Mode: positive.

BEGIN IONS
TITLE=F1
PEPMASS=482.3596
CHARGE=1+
184.0740 999 C5H15NO4P+
104.1071 724 C5H14NO+
125.0001 365 C2H6O4P+
181.0266 288 C5H10O5P+
480.3437 238
482.3578 225 precursor
240.1004 181 C8H19NO5P+
339.2890 150
86.0963 89
105.1109 55
185.0778 53
166.0633 52
END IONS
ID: Level 3: C24H52NO6P | [M+H]+ | LPC O-16:0 or isomer. The spectrum gives chain length, not branching or attachment site. Compound class: ether lysophosphatidylcholine. It comes off at 3.8 min.

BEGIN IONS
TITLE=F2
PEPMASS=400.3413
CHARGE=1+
85.0286 999 C4H5O2+
400.3421 788 precursor
341.2673 240 C20H37O4+ loss of C3H9N
144.1032 196
145.1040 147
229.9240 117
129.0829 108
147.1160 106 C11H15+
175.1523 97
95.0820 91
239.1797 86
257.2472 86 C16H33O2+
163.1432 78
381.3271 75
END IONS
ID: CAR 16:0, C23H45NO4, [M+H]+; acylcarnitine by its class-specific fragments. It comes off at 3.9 min.

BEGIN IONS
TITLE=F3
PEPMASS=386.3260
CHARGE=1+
386.3270 999 precursor
85.0284 644 C4H5O2+
144.1009 467 C7H14NO2+
327.2514 196 C19H35O4+ loss of C3H9N
328.2600 96
272.1429 74
95.0859 72 C7H11+
129.0843 72
109.1021 70 C8H13+
125.0002 70
181.0465 70
201.1573 66
225.2229 66
85.0910 65
END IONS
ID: CAR 15:0, C22H43NO4, [M+H]+; acylcarnitine by its class-specific fragments. It comes off at 3.6 min.

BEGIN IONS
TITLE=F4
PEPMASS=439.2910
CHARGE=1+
229.1547 999 C11H21N2O3+
147.0443 943 C9H7O2+
204.1016 828 C12H14NO2+
326.2065 501 C16H28N3O4+
183.1488 422 C10H19N2O+
292.2027 341 C16H26N3O2+
275.1738 285 C16H23N2O2+
211.1427 272
220.1338 206 C13H18NO2+
148.0470 140
205.1059 130
126.0548 113 C6H8NO2+
327.2112 113
230.1596 104
END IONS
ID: Ion C22H39N4O5+, likely [M+H]+ of C22H38N4O5; structure open. Likely class: Polypeptides. It comes off at 2.0 min.
Structure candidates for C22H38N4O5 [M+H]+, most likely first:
  CC(C)CC(N)C(=O)N1CCCC1C(=O)N1CCCC1C(=O)NC(CC(C)C)C(=O)O 0.05
  CCC(C)C(N)C(=O)N1CCCC1C(=O)N1CCCC1C(=O)NC(C(=O)O)C(C)CC (in silico) 0.04
  CCC(C)C(NC(=O)C1CCCN1C(=O)C1CCCN1C(=O)C(N)CC(C)C)C(=O)O (in silico) 0.03
  CCC(C)C(N)C(=O)N1CCCC1C(=O)N1CCCC1C(=O)NC(CC(C)C)C(=O)O (in silico) 0.03
  not listed 0.85

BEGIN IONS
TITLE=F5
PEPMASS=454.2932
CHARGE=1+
313.2740 999 C19H37O3+
314.2774 167
282.2794 159 C18H36NO+
155.0099 45 C3H8O5P+
283.2831 42
95.0851 41 C7H11+
END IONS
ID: [M+H]+ of LPE 16:0, C21H44NO7P (rule-based lipid annotation). It comes off at 3.6 min.

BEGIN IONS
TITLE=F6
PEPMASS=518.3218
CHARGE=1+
459.2478 999 C21H41NaO7P+ loss of C3H9N
104.1072 373 C5H14NO+
146.9820 248 C2H5NaO4P+
313.2737 241 C19H37O3+
460.2509 232
518.3187 95 precursor
314.2767 51
END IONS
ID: [M+Na]+ of C24H50NO7P. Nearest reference: LPC 16:0; the fit is partial. (lysophosphatidylcholine). It comes off at 3.6 min.

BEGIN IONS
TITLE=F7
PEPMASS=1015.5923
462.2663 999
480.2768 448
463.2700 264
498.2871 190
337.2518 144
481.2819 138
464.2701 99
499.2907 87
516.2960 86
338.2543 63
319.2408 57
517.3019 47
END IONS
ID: Unassigned. It comes off at 2.3 min.

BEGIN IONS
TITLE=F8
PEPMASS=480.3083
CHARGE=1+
339.2884 999 C21H39O3+
340.2909 269
184.0729 189 C5H15NO4P+
308.2955 184 C20H38NO+
104.1068 159 C5H14NO+
265.2535 116 C18H33O+
135.1174 95 C10H15+
155.0114 91 C3H8O5P+
341.2978 88
125.0001 80 C2H6O4P+
97.1013 72 C7H13+
109.1011 70 C8H13+
173.0210 70 C3H10O6P+
98.9834 65 H4O4P+
END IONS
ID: The ion is C23H47NO7P+. Likely class: Glycerophospholipids. It comes off at 3.7 min.

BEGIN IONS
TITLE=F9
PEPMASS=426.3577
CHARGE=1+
426.3566 999 precursor
85.0284 932 C4H5O2+
144.1016 324 C7H14NO2+
367.2840 113 C22H39O4+ loss of C3H9N
265.2541 104 C18H33O+
121.1015 93 C9H13+
95.0841 81
135.1170 79 C10H15+
149.1314 67
297.2089 58
191.1821 57
311.2238 56
283.1903 53 C16H27O4+
247.2423 51 C18H31+
END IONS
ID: [M+H]+ of CAR 18:1, C25H47NO4 (rule-based lipid annotation). Double-bond position and branching are not determined. It comes off at 4.2 min.

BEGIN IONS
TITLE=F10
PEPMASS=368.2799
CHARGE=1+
85.0283 999 C4H5O2+
368.2780 749 precursor
144.1023 354 C7H14NO2+
189.1646 211 C14H21+
119.0842 163
133.1009 157 C10H13+
95.0850 142 C7H11+
109.0998 119
107.0856 92 C8H11+
157.0511 90
105.0709 86
121.0998 85
123.1168 83 C9H15+
91.0541 81 C7H7+
END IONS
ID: Fragments are those of a acylcarnitine. Mass fits CAR 14:2, C21H37NO4, as [M+H]+. It comes off at 2.8 min.

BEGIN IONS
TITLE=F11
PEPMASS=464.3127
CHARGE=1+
292.2984 999 C20H38N+
310.3101 319 C20H40NO+
293.3011 182
98.9832 145 H4O4P+
390.2782 121 C20H41NO4P+ loss of C3H6O2
464.3080 90
446.3035 86 C23H45NO5P+ loss of H2O
311.3102 80
98.0964 67 C6H12N+
155.0095 60 C3H8O5P+
294.3090 59
124.0195 54
105.0715 46
327.2881 46 C20H39O3+
END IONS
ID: Ion C23H47NO6P+, likely [M+H]+ of C23H46NO6P; structure open. Likely class: Glycerophospholipids. It comes off at 3.9 min.
Structure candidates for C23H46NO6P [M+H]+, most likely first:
  CCCCCC=CCC=CCCCCCCCCNCCOP(=O)(O)OCC(O)CO (in silico) 0.14
  not listed 0.86

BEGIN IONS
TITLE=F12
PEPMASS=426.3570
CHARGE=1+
426.3549 999 precursor
85.0278 596 C4H5O2+
144.1026 290 C7H14NO2+
367.2808 259
135.1184 167
265.2527 125 C18H33O+
189.0089 113
247.2413 102 C18H31+
121.0980 85
145.1087 85
109.1005 81 C8H13+
344.3108 77
362.2983 77
110.0610 73 C6H8NO+
END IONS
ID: The ion is C25H48NO4+. Likely class: Fatty Acyls. It comes off at 4.1 min.

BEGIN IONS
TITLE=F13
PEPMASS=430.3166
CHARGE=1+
430.3156 999 precursor
85.0287 549 C4H5O2+
287.2206 480 C16H31O4+
205.1950 196 C15H25+
144.1027 179 C7H14NO2+
325.2374 179 C19H33O4+
223.2061 159 C15H27O+
135.1170 110 C10H15+
269.2109 106 C16H29O3+
353.2313 89 C20H33O5+ loss of C3H11NO
149.1333 77 C11H17+
288.2255 68
251.2018 68 C16H27O2+
109.1009 65 C8H13+
END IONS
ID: acylcarnitine; CAR 16:1;O2; C23H43NO6; [M+H]+. It comes off at 2.6 min.

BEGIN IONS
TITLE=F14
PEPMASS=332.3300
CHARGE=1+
240.2681 999 C16H34N+ loss of C7H8
91.0546 573 C7H7+
332.3275 277 precursor
241.2730 166
149.0623 64
92.0583 59
226.1380 50
150.0644 47
116.0742 46
223.9274 46
119.0799 45
149.0246 45
229.9420 45
90.9985 43
END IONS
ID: The ion is C23H42N+. Likely class: Benzene and substituted derivatives. It comes off at 4.1 min.

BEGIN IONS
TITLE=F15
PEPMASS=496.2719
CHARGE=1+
337.2524 999 C24H33O+
126.0219 805 C2H8NO3S+
480.2769 573
355.2607 501
159.1189 464
335.2365 444 C24H31O+
208.0656 394
161.1320 323 C12H17+
319.2417 311 C24H31+
227.1429 289 C16H19O+
432.3110 289 C26H42NO4+ loss of O2S
462.2645 288
211.1495 273 C16H19+
171.1155 271
END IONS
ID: Ion formula probably C26H42NO6S+. Likely class: Steroids and steroid derivatives. It comes off at 2.3 min.

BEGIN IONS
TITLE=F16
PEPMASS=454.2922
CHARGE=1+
313.2732 999 C19H37O3+
314.2777 209
282.2794 169 C18H36NO+
149.1333 114 C11H17+
239.2312 114
175.1470 108
399.3289 106
249.0985 87
101.0567 81
118.0673 79
315.2827 75
245.0949 73
313.1184 73
155.0124 71
END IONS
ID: Level 3: LPE 16:0 | C21H44NO7P | [M+H]+. It comes off at 3.5 min.

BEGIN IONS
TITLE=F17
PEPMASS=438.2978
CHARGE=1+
266.2848 999 C18H36N+
284.2940 272 C18H38NO+
267.2881 189
98.9832 128 H4O4P+
364.2583 108
155.0106 88 C3H8O5P+
285.2969 87
438.2951 83 precursor
END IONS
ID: Level 3: C21H44NO6P | [M+H]+ | LPE O-16:1 or isomer. Class: ether lysophosphatidylethanolamine. It comes off at 3.7 min.

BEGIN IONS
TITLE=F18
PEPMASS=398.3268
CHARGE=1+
85.0283 999 C4H5O2+
398.3250 942 precursor
144.1024 375 C7H14NO2+
339.2527 119 C20H35O4+ loss of C3H9N
237.2227 83 C16H29O+
135.1164 61 C10H15+
86.0313 57
149.1310 56
95.0852 54 C7H11+
219.2105 51 C16H27+
109.1007 47 C8H13+
121.1006 44 C9H13+
163.1477 43 C12H19+
END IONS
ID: Lipid: CAR 16:1 (C23H43NO4, [M+H]+). It comes off at 3.6 min.

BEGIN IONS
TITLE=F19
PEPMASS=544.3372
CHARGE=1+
485.2627 999 C23H43NaO7P+ loss of C3H9N
146.9817 362 C2H5NaO4P+
104.1070 323 C5H14NO+
486.2650 293
184.0736 285
339.2881 175
544.3359 121 precursor
340.2939 42
END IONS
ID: The ion is C26H52NNaO7P+. Likely class: Glycerophospholipids. It comes off at 3.8 min.

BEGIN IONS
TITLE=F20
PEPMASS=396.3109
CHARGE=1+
396.3092 999 precursor
85.0285 910 C4H5O2+
144.1016 500 C7H14NO2+
217.1950 182 C16H25+
147.1186 157
109.0995 138
191.1840 136
95.0847 134 C7H11+
161.1349 128
81.0698 118 C6H9+
235.2104 105
123.1159 102 C9H15+
175.1503 99
137.1309 92
END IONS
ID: Ion C23H42NO4+, likely [M]+ of C23H42NO4; structure open. Likely class: Fatty Acyls. It comes off at 3.2 min.

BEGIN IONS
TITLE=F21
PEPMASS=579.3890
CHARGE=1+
367.3355 999 C27H43+
385.3457 684 C27H45O+
141.0183 658 C6H5O4+
368.3404 371
241.1955 267 C18H25+
187.1481 257 C14H19+
255.2122 257 C19H27+
386.3498 200
147.1184 183
179.1803 175 C13H23+
149.1325 163 C11H17+
109.1005 162 C8H13+
175.1489 159 C13H19+
201.1649 159 C15H21+
END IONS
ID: The ion is C33H55O8+. Likely class: Steroids and steroid derivatives. It comes off at 3.9 min.

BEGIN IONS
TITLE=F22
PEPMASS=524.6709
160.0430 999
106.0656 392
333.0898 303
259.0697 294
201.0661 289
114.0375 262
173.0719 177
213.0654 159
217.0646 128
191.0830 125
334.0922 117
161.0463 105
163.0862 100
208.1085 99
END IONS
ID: Unknown. It comes off at 2.6 min.

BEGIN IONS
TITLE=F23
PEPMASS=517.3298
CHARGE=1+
464.2827 999 C26H42NO4S+ loss of 2 H2O + NH3
126.0219 757 C2H8NO3S+
201.1640 671 C15H21+
175.1454 424
321.2568 418
208.0637 365 C7H14NO4S+
339.2675 356 C24H35O+
462.2675 291
199.1485 249 C15H19+
163.1085 243 C6H15N2O3+
135.1175 238 C10H15+
213.1619 230
215.1814 230
465.2862 212
END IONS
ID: [M+NH4]+ of C26H45NO6S. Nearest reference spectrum Taurochenodeoxycholic acid, CC(CCC(O)=NCCS(=O)(=O)O)C1CCC2C3C(O)CC4CC(O)CCC4(C)C3CCC12C; the fit is partial, so an isomer is as likely. Compound class: Steroids and steroid derivatives. It comes off at 2.4 min.

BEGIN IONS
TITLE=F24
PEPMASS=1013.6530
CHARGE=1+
518.3209 999
459.2484 385
519.3250 282
104.1071 272 C5H14NO+
1013.6509 149 precursor
460.2497 75
520.3306 72
496.3401 70
END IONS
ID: The ion is C48H100N2NaO14P2+. Likely class: Glycerophospholipids. It comes off at 3.6 min.

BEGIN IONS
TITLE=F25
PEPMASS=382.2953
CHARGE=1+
382.2940 999 precursor
85.0286 817 C4H5O2+
109.1010 748 C8H13+
144.1022 557 C7H14NO2+
123.1173 345 C9H15+
153.1282 219 C10H17O+
95.0861 205 C7H11+
255.1576 202 C14H23O4+
171.0634 182
165.1295 181
147.1180 166
241.1419 155
107.0860 152 C8H11+
119.0881 150
END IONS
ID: The ion is C22H40NO4+. It comes off at 2.9 min.

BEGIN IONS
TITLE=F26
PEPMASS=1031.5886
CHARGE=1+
480.2778 999
462.2669 298
481.2808 240
498.2874 135
126.0221 126 C2H8NO3S+
463.2701 78
337.2520 63
355.2625 54 C24H35O2+
482.2782 53
1031.5876 41 precursor
END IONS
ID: The ion is C52H91N2O14S2+. Likely class: Steroids and steroid derivatives. It comes off at 2.1 min.
Structure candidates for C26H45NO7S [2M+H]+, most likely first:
  taurohyocholic acid, CC(CCC(=O)NCCS(=O)(=O)O)C1CCC2C3C(O)C(O)C4CC(O)CCC4(C)C3CCC12C 0.30
  not listed 0.70

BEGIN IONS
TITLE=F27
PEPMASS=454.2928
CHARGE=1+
313.2732 999 C19H37O3+
314.2783 290
282.2797 159 C18H36NO+
95.0844 129
123.1185 122
109.1014 70 C8H13+
84.0818 68
313.1748 62
239.2358 58 C16H31O+
133.1011 57 C10H13+
275.2627 56
221.2257 46 C16H29+
112.0884 44
173.0248 44
END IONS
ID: Level 3: LPE 16:0 | C21H44NO7P | [M+H]+. It comes off at 3.5 min.

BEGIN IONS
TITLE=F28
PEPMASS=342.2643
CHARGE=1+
85.0287 999 C4H5O2+
144.1026 238 C7H14NO2+
342.2635 202 precursor
283.1887 99
86.0315 82
163.1475 81 C12H19+
121.1016 75 C9H13+
181.1593 68 C12H21O+
95.0863 57 C7H11+
109.1019 48 C8H13+
129.0770 47
107.0852 46 C8H11+
157.0502 41 C7H9O4+
END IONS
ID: [M+H]+ of CAR 12:1, C19H35NO4 (rule-based lipid annotation). It comes off at 2.7 min.

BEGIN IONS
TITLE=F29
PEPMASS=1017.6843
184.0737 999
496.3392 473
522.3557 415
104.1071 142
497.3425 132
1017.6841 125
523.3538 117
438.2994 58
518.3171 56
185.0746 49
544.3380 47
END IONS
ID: No annotation. It comes off at 3.7 min.

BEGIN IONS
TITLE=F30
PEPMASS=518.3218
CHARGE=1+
459.2480 999 C21H41NaO7P+ loss of C3H9N
184.0741 495
104.1069 365 C5H14NO+
146.9821 300 C2H5NaO4P+
313.2734 246 C19H37O3+
460.2514 188
518.3192 86 precursor
415.2199 43 C19H37NaO6P+
END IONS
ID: Tentative: LPC 16:0 (C24H50NO7P, [M+Na]+). Class: lysophosphatidylcholine. It comes off at 3.7 min.

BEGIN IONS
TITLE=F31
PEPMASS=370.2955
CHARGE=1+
85.0285 999 C4H5O2+
370.2951 709 precursor
144.1018 332 C7H14NO2+
311.2226 191 C18H31O4+ loss of C3H9N
121.1010 189 C9H13+
191.1806 185 C14H23+
95.0851 111 C7H11+
135.1176 99 C10H15+
149.1346 99
209.1909 85 C14H25O+
107.0859 77 C8H11+
109.1015 75 C8H13+
79.0557 60
129.0808 53
END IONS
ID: [M+H]+ of CAR 14:1, C21H39NO4 (rule-based lipid annotation). It comes off at 3.1 min.

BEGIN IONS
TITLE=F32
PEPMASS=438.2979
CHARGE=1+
266.2842 999 C18H36N+
284.2960 235 C18H38NO+
267.2878 214
438.2948 68 precursor
364.2618 56 C18H39NO4P+ loss of C3H6O2
420.2898 52 C21H43NO5P+ loss of H2O
155.0125 49
285.2982 45
END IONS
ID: [M+H]+ of LPE O-16:1, C21H44NO6P; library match, given at the level the spectrum supports. Belongs to ether lysophosphatidylethanolamine. It comes off at 3.7 min.

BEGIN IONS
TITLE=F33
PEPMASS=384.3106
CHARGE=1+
384.3081 999 precursor
85.0274 946
144.1025 380 C7H14NO2+
325.2354 310
147.1135 205
84.0821 197
149.1301 180
163.1507 152
83.0845 127
205.1975 127
135.1172 125 C10H15+
79.0555 120
326.2463 110
111.1121 107
END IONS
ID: CAR 15:1, C22H41NO4, [M+H]+; acylcarnitine by its class-specific fragments. The chain is known only by its carbons and double bonds. It comes off at 3.3 min.

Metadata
Organism: Mus musculus
Mass spectrometer: impact
Material: feces
Genotype: ApoE knockout
Dataset: ApoE-Knockout Mice Hypoxia Antibiotics
Tags: Fecal, Mouse, Hypoxia
